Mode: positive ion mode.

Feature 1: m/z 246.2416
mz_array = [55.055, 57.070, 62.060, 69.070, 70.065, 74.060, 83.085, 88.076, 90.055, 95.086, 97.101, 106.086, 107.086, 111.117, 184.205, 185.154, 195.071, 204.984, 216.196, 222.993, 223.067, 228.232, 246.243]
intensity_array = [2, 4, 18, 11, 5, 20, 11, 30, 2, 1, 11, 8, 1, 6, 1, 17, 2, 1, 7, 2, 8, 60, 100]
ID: Likely formula C14H31NO2 ([M+H]+, ion C14H32NO2+). Estimated probability 0.93. RT = 4.6 min.
Candidates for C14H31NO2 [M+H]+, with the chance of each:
2-(2-hydroxyethylamino)dodecan-1-ol, CCCCCCCCCCC(CO)NCCO: 34%
1-(2-hydroxyethylamino)dodecan-2-ol, CCCCCCCCCCC(O)CNCCO: 9%
other: 57%
Fragment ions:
246.243 C14H32NO2+ (precursor)
228.232 C14H30NO+ (H2O lost)
216.196 C12H26NO2+ (C2H6 lost)
111.117 C8H15+ (C6H17NO2 lost)
106.086 C4H12NO2+ (C10H20 lost)
97.101 C7H13+ (C7H19NO2 lost)
90.055 C3H8NO2+ (C11H24 lost)
88.076 C4H10NO+ (C10H22O lost)
83.085 C6H11+ (C8H21NO2 lost)
74.060 C3H8NO+ (C11H24O lost)
70.065 C4H8N+ (C10H24O2 lost)
69.070 C5H9+ (C9H23NO2 lost)
62.060 C2H8NO+ (C12H24O lost)
57.070 C4H9+ (C10H23NO2 lost)

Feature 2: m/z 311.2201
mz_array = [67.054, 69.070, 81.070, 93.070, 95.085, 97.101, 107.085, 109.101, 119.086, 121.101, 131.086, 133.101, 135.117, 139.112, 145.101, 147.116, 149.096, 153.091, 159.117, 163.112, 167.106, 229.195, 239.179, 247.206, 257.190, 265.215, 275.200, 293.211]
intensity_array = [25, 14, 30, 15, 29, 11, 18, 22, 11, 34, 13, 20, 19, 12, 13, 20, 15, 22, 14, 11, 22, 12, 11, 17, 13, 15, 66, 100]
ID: The ion is C18H31O4+. Estimated probability 1.00. RT = 4.8 min.
Fragment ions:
293.211 C18H29O3+ (H2O lost)
275.200 C18H27O2+ (2 H2O lost)
265.215 C17H29O2+ (CH2O2 lost)
257.190 C18H25O+ (3 H2O lost)
247.206 C17H27O+ (CH2O2 + H2O lost)
239.179 C18H23+ (H8O4 lost)
229.195 C17H25+ (CH6O4 lost)
167.106 C10H15O2+ (C8H16O2 lost)
163.112 C11H15O+ (C7H16O3 lost)
159.117 C12H15+ (C6H16O4 lost)
153.091 C9H13O2+ (C9H18O2 lost)
149.096 C10H13O+ (C8H18O3 lost)
147.116 C11H15+ (C7H16O4 lost)
145.101 C11H13+ (C7H18O4 lost)
139.112 C9H15O+ (C9H16O3 lost)
135.117 C10H15+ (C8H16O4 lost)
133.101 C10H13+ (C8H18O4 lost)
131.086 C10H11+ (C8H20O4 lost)
121.101 C9H13+ (C9H18O4 lost)
119.086 C9H11+ (C9H20O4 lost)
109.101 C8H13+
107.085 C8H11+
97.101 C7H13+
95.085 C7H11+
93.070 C7H9+
81.070 C6H9+
69.070 C5H9+
67.054 C5H7+

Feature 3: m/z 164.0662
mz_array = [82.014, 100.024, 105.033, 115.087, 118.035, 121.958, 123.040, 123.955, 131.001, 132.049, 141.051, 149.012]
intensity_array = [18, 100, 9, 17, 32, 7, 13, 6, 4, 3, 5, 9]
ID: No confident match or formula. RT = 4.6 min

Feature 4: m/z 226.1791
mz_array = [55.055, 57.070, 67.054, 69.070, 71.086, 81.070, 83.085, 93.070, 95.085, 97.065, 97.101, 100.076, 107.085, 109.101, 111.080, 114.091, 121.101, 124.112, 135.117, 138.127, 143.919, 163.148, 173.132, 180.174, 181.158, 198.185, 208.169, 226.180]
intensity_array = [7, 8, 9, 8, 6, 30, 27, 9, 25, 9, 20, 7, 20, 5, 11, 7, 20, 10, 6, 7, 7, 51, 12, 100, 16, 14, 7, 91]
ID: The ion is C13H24NO2+. Estimated probability 1.00. RT = 4.8 min.
Fragment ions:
226.180 C13H24NO2+ (precursor)
208.169 C13H22NO+ (H2O lost)
198.185 C12H24NO+ (CO lost)
181.158 C12H21O+ (CH3NO lost)
180.174 C12H22N+ (CH2O2 lost)
173.132 C13H17+ (2 H2O + NH3 lost)
163.148 C12H19+ (CH5NO2 lost)
138.127 C9H16N+ (C4H8O2 lost)
135.117 C10H15+ (C3H9NO2 lost)
124.112 C8H14N+ (C5H10O2 lost)
121.101 C9H13+ (C4H11NO2 lost)
114.091 C6H12NO+ (C7H12O lost)
111.080 C7H11O+ (C6H13NO lost)
109.101 C8H13+ (C5H11NO2 lost)
107.085 C8H11+ (C5H13NO2 lost)
100.076 C5H10NO+ (C8H14O lost)
97.101 C7H13+ (C6H11NO2 lost)
97.065 C6H9O+ (C7H15NO lost)
95.085 C7H11+ (C6H13NO2 lost)
93.070 C7H9+ (C6H15NO2 lost)
83.085 C6H11+ (C7H13NO2 lost)
81.070 C6H9+ (C7H15NO2 lost)
71.086 C5H11+ (C8H13NO2 lost)
69.070 C5H9+ (C8H15NO2 lost)
67.054 C5H7+ (C8H17NO2 lost)
57.070 C4H9+ (C9H15NO2 lost)
55.055 C4H7+ (C9H17NO2 lost)

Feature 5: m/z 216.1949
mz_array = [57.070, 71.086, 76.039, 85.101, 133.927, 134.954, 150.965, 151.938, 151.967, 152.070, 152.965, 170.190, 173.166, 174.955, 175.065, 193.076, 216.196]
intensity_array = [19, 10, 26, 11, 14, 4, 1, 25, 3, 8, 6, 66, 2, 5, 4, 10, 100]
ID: Likely formula C12H25NO2 ([M+H]+, ion C12H26NO2+). Estimated probability 1.00. RT = 4.8 min.
Candidates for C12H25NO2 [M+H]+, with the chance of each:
2-(decylamino)acetic acid, CCCCCCCCCCNCC(=O)O: 30%
other: 70%
Fragment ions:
216.196 C12H26NO2+ (precursor)
170.190 C11H24N+ (CH2O2 lost)
85.101 C6H13+ (C6H13NO2 lost)
76.039 C2H6NO2+ (C10H20 lost)
71.086 C5H11+ (C7H15NO2 lost)
57.070 C4H9+ (C8H17NO2 lost)

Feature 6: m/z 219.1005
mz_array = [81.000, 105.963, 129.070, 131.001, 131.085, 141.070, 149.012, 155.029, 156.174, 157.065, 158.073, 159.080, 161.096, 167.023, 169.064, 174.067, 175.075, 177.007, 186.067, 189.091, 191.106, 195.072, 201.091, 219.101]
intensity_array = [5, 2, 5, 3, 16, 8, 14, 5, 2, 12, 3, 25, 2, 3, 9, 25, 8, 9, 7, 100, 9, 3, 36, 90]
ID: The ion is C13H15O3+. Estimated probability 1.00. RT = 4.1 min.
Fragment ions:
219.101 C13H15O3+ (precursor)
201.091 C13H13O2+ (H2O lost)
191.106 C12H15O2+ (CO lost)
189.091 C12H13O2+ (CH2O lost)
175.075 C11H11O2+ (C2H4O lost)
174.067 C11H10O2+•
169.064 C12H9O+ (CH6O2 lost)
159.080 C11H11O+ (C2H4O2 lost)
157.065 C11H9O+ (C2H6O2 lost)
141.070 C11H9+ (C2H6O3 lost)
131.085 C10H11+ (C3H4O3 lost)
129.070 C10H9+ (C3H6O3 lost)

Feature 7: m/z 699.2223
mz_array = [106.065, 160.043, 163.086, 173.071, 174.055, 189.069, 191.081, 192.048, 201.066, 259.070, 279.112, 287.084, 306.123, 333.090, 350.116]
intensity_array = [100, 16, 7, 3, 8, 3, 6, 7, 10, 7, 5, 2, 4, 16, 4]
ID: The ion is C32H39N6O8S2+. Class: Peptidomimetics. Estimated probability 0.99. RT = 4.1 min.
Fragment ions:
192.048 C10H10NOS+
191.081 C10H11N2O2+
174.055 C10H8NO2+
163.086 C9H11N2O+
160.043 C6H10NO2S+
106.065 C7H8N+

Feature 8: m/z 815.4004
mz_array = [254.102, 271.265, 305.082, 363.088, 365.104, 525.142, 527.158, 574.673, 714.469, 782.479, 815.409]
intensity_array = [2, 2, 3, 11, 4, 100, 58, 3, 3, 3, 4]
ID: No confident match or formula. RT = 5.0 min

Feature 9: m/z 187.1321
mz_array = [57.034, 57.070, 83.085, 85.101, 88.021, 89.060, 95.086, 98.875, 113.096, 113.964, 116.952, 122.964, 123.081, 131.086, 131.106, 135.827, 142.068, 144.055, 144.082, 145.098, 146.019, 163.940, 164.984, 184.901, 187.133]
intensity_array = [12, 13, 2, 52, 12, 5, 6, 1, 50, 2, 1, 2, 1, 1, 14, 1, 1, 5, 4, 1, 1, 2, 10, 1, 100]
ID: The ion is C10H19O3+. Estimated probability 1.00. RT = 5.2 min.
Fragment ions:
187.133 C10H19O3+ (precursor)
131.106 C7H15O2+ (C3H4O lost)
113.096 C7H13O+ (C3H6O2 lost)
95.086 C7H11+ (C3H8O3 lost)
89.060 C4H9O2+ (C6H10O lost)
85.101 C6H13+ (C4H6O3 lost)
57.070 C4H9+ (C6H10O3 lost)
57.034 C3H5O+ (C7H14O2 lost)

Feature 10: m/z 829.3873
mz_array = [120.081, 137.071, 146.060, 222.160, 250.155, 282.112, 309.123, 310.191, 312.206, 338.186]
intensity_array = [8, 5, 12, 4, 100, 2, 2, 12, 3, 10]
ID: No annotation. RT = 4.5 min

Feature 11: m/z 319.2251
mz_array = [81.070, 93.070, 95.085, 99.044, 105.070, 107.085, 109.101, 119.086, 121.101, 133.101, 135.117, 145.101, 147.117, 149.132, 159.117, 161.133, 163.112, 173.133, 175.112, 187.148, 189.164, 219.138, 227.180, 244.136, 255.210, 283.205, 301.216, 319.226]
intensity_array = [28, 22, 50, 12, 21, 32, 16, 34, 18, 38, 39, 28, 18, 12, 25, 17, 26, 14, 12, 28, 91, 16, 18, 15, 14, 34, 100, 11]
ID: The ion is C20H31O3+. Estimated probability 1.00. RT = 4.8 min.
Fragment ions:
319.226 C20H31O3+ (precursor)
301.216 C20H29O2+ (H2O lost)
283.205 C20H27O+ (2 H2O lost)
255.210 C19H27+ (CH2O2 + H2O lost)
227.180 C17H23+ (C3H8O3 lost)
219.138 C14H19O2+ (C6H12O lost)
189.164 C14H21+ (C6H10O3 lost)
187.148 C14H19+ (C6H12O3 lost)
175.112 C12H15O+ (C8H16O2 lost)
173.133 C13H17+ (C7H14O3 lost)
163.112 C11H15O+ (C9H16O2 lost)
161.133 C12H17+ (C8H14O3 lost)
159.117 C12H15+ (C8H16O3 lost)
149.132 C11H17+ (C9H14O3 lost)
147.117 C11H15+ (C9H16O3 lost)
145.101 C11H13+ (C9H18O3 lost)
135.117 C10H15+ (C10H16O3 lost)
133.101 C10H13+ (C10H18O3 lost)
121.101 C9H13+ (C11H18O3 lost)
119.086 C9H11+
109.101 C8H13+
107.085 C8H11+
105.070 C8H9+
99.044 C5H7O2+
95.085 C7H11+
93.070 C7H9+
81.070 C6H9+

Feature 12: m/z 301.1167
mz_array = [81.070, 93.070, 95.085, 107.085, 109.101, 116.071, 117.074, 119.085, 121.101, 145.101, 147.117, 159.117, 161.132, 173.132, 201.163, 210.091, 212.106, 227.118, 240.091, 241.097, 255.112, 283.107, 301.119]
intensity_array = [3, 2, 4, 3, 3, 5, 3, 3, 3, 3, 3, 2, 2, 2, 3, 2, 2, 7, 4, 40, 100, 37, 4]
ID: Likely formula C16H16N2O4 ([M+H]+, ion C16H17N2O4+). Estimated probability 0.84. RT = 4.2 min.
Candidates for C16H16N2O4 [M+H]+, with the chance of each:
C=CC1=C(C)C(=CC2=C(C)C(=CCC(=O)O)C(=O)N2)NC1=O (in silico): 5%
C=CC1=C(C)C(=O)NC1=CC1=C(C)C(=CCC(=O)O)C(=O)N1 (in silico): 5%
other: 90%
Fragment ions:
301.119 C16H17N2O4+ (precursor)
283.107 C16H15N2O3+ (H2O lost)
255.112 C15H15N2O2+ (CH2O2 lost)
241.097 C14H13N2O2+ (C2H4O2 lost)
227.118 C14H15N2O+ (C2H2O3 lost)
116.071 C5H10NO2+ (C11H7NO2 lost)

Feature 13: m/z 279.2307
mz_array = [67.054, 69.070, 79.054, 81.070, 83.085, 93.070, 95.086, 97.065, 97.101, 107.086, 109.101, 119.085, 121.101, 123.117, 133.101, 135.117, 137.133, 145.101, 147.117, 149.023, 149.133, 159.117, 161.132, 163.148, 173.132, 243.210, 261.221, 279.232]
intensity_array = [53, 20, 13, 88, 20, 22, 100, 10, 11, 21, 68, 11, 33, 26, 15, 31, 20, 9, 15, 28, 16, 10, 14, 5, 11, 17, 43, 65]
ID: The ion is C18H31O2+. Estimated probability 1.00. RT = 4.9 min.
Fragment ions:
279.232 C18H31O2+ (precursor)
261.221 C18H29O+ (H2O lost)
243.210 C18H27+ (2 H2O lost)
163.148 C12H19+ (C6H12O2 lost)
161.132 C12H17+ (C6H14O2 lost)
149.133 C11H17+ (C7H14O2 lost)
147.117 C11H15+ (C7H16O2 lost)
145.101 C11H13+ (C7H18O2 lost)
137.133 C10H17+ (C8H14O2 lost)
135.117 C10H15+ (C8H16O2 lost)
133.101 C10H13+ (C8H18O2 lost)
123.117 C9H15+ (C9H16O2 lost)
121.101 C9H13+ (C9H18O2 lost)
119.085 C9H11+ (C9H20O2 lost)
109.101 C8H13+ (C10H18O2 lost)
107.086 C8H11+ (C10H20O2 lost)
97.101 C7H13+ (C11H18O2 lost)
97.065 C6H9O+ (C12H22O lost)
95.086 C7H11+ (C11H20O2 lost)
93.070 C7H9+ (C11H22O2 lost)
83.085 C6H11+ (C12H20O2 lost)
81.070 C6H9+ (C12H22O2 lost)
79.054 C6H7+
69.070 C5H9+
67.054 C5H7+

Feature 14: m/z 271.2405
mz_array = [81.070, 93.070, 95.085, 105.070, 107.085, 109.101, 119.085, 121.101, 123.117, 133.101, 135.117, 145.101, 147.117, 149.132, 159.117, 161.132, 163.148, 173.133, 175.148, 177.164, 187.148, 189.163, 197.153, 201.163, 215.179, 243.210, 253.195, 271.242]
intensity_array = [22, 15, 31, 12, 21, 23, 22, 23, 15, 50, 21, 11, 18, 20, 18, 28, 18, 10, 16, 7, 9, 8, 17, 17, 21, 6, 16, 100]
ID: The ion is C20H31+. Estimated probability 1.00. RT = 4.7 min.
Fragment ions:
271.242 C20H31+ (precursor)
243.210 C18H27+ (C2H4 lost)
215.179 C16H23+ (C4H8 lost)
201.163 C15H21+ (C5H10 lost)
189.163 C14H21+ (C6H10 lost)
187.148 C14H19+ (C6H12 lost)
177.164 C13H21+ (C7H10 lost)
175.148 C13H19+ (C7H12 lost)
173.133 C13H17+ (C7H14 lost)
163.148 C12H19+ (C8H12 lost)
161.132 C12H17+ (C8H14 lost)
159.117 C12H15+ (C8H16 lost)
149.132 C11H17+ (C9H14 lost)
147.117 C11H15+ (C9H16 lost)
145.101 C11H13+ (C9H18 lost)
135.117 C10H15+ (C10H16 lost)
133.101 C10H13+ (C10H18 lost)
123.117 C9H15+ (C11H16 lost)
121.101 C9H13+ (C11H18 lost)
119.085 C9H11+ (C11H20 lost)
109.101 C8H13+ (C12H18 lost)
107.085 C8H11+ (C12H20 lost)
105.070 C8H9+ (C12H22 lost)
95.085 C7H11+ (C13H20 lost)
93.070 C7H9+ (C13H22 lost)
81.070 C6H9+ (C14H22 lost)

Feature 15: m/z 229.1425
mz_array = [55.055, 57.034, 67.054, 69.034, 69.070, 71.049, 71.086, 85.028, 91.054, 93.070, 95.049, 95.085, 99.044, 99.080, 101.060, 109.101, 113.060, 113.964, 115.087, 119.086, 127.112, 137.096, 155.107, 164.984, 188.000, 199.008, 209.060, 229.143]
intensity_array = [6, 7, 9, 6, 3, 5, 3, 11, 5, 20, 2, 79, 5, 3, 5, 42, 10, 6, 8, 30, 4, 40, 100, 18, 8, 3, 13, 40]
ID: Likely formula C12H20O4 ([M+H]+, ion C12H21O4+). Estimated probability 0.94. RT = 4.5 min.
Fragment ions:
229.143 C12H21O4+ (precursor)
155.107 C9H15O2+ (C3H6O2 lost)
137.096 C9H13O+ (C3H8O3 lost)
127.112 C8H15O+ (C4H6O3 lost)
119.086 C9H11+ (C3H10O4 lost)
113.060 C6H9O2+ (C6H12O2 lost)
109.101 C8H13+ (C4H8O4 lost)
101.060 C5H9O2+ (C7H12O2 lost)
99.044 C5H7O2+ (C7H14O2 lost)
95.085 C7H11+ (C5H10O4 lost)
93.070 C7H9+ (C5H12O4 lost)
91.054 C7H7+ (C5H14O4 lost)
85.028 C4H5O2+ (C8H16O2 lost)
71.049 C4H7O+ (C8H14O3 lost)
69.034 C4H5O+ (C8H16O3 lost)
67.054 C5H7+ (C7H14O4 lost)
57.034 C3H5O+ (C9H16O3 lost)
55.055 C4H7+ (C8H14O4 lost)

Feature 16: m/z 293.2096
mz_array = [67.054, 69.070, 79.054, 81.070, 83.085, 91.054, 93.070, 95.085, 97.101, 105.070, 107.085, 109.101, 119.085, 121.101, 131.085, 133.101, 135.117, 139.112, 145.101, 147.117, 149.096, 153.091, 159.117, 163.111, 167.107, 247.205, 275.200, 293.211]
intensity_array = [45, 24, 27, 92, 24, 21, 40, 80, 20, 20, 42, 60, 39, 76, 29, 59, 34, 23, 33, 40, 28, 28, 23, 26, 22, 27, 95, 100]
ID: The ion is C18H29O3+. Estimated probability 1.00. RT = 4.7 min.
Fragment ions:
293.211 C18H29O3+ (precursor)
275.200 C18H27O2+ (H2O lost)
247.205 C17H27O+ (CH2O2 lost)
167.107 C10H15O2+ (C8H14O lost)
163.111 C11H15O+ (C7H14O2 lost)
159.117 C12H15+ (C6H14O3 lost)
153.091 C9H13O2+ (C9H16O lost)
149.096 C10H13O+ (C8H16O2 lost)
147.117 C11H15+ (C7H14O3 lost)
145.101 C11H13+ (C7H16O3 lost)
139.112 C9H15O+ (C9H14O2 lost)
135.117 C10H15+ (C8H14O3 lost)
133.101 C10H13+ (C8H16O3 lost)
131.085 C10H11+ (C8H18O3 lost)
121.101 C9H13+ (C9H16O3 lost)
119.085 C9H11+ (C9H18O3 lost)
109.101 C8H13+ (C10H16O3 lost)
107.085 C8H11+ (C10H18O3 lost)
105.070 C8H9+ (C10H20O3 lost)
97.101 C7H13+ (C11H16O3 lost)
95.085 C7H11+ (C11H18O3 lost)
93.070 C7H9+
91.054 C7H7+
83.085 C6H11+
81.070 C6H9+
79.054 C6H7+
69.070 C5H9+
67.054 C5H7+

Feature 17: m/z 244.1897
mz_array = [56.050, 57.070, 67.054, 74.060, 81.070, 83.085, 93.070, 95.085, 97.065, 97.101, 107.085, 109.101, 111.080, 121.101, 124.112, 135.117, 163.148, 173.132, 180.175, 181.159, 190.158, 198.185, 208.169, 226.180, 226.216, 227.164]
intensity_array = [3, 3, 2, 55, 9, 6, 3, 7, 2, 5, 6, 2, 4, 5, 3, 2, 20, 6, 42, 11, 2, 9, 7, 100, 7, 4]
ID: Likely formula C13H25NO3 ([M+H]+, ion C13H26NO3+). Estimated probability 0.96. RT = 4.8 min.
Candidates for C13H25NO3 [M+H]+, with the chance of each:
13-amino-13-oxotridecanoic acid, NC(=O)CCCCCCCCCCCC(=O)O (in silico): 21%
other: 79%
Fragment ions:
226.180 C13H24NO2+ (H2O lost)
208.169 C13H22NO+ (2 H2O lost)
198.185 C12H24NO+ (CH2O2 lost)
181.159 C12H21O+ (CH5NO2 lost)
180.175 C12H22N+ (CH2O2 + H2O lost)
173.132 C13H17+ (H9NO3 lost)
163.148 C12H19+ (CH7NO3 lost)
121.101 C9H13+ (C4H13NO3 lost)
107.085 C8H11+ (C5H15NO3 lost)
97.101 C7H13+ (C6H13NO3 lost)
95.085 C7H11+ (C6H15NO3 lost)
83.085 C6H11+ (C7H15NO3 lost)
81.070 C6H9+ (C7H17NO3 lost)
74.060 C3H8NO+ (C10H18O2 lost)

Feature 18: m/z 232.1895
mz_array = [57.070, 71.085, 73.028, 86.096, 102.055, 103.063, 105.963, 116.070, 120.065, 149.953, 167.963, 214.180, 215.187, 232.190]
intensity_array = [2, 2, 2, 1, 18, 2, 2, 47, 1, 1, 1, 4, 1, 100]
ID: The ion is C12H26NO3+. Estimated probability 0.99. RT = 4.1 min.
Fragment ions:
232.190 C12H26NO3+ (precursor)
214.180 C12H24NO2+ (H2O lost)
116.070 C5H10NO2+ (C7H16O lost)
102.055 C4H8NO2+ (C8H18O lost)
73.028 C3H5O2+ (C9H21NO lost)
71.085 C5H11+ (C7H15NO3 lost)

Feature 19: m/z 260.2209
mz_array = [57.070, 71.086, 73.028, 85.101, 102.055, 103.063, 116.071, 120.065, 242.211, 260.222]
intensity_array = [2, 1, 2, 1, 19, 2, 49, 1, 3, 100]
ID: Likely formula C14H29NO3 ([M+H]+, ion C14H30NO3+). Estimated probability 0.90. RT = 4.8 min.
Fragment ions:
260.222 C14H30NO3+ (precursor)
242.211 C14H28NO2+ (H2O lost)
116.071 C5H10NO2+ (C9H20O lost)
102.055 C4H8NO2+ (C10H22O lost)

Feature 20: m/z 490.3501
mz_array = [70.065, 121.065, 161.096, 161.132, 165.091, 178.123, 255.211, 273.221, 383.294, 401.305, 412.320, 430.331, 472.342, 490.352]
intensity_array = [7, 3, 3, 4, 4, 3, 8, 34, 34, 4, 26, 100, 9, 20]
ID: The ion is C29H48NO5+. Estimated probability 0.99. RT = 4.6 min.
Fragment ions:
490.352 C29H48NO5+ (precursor)
472.342 C29H46NO4+ (H2O lost)
430.331 C27H44NO3+ (C2H4O2 lost)
412.320 C27H42NO2+ (C2H6O3 lost)
383.294 C26H39O2+ (C3H9NO3 lost)
273.221 C19H29O+
255.211 C19H27+
161.132 C12H17+
70.065 C4H8N+

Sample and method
Sample origin: Ursus arctos
Acquired on: Q Exactive
Study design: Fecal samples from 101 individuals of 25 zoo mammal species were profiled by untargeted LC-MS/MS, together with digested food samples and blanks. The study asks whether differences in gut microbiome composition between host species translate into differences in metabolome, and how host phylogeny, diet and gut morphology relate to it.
Extract: 50% methanol
Method: LC-MS/MS, Q Exactive, DDA
Material: feces
Data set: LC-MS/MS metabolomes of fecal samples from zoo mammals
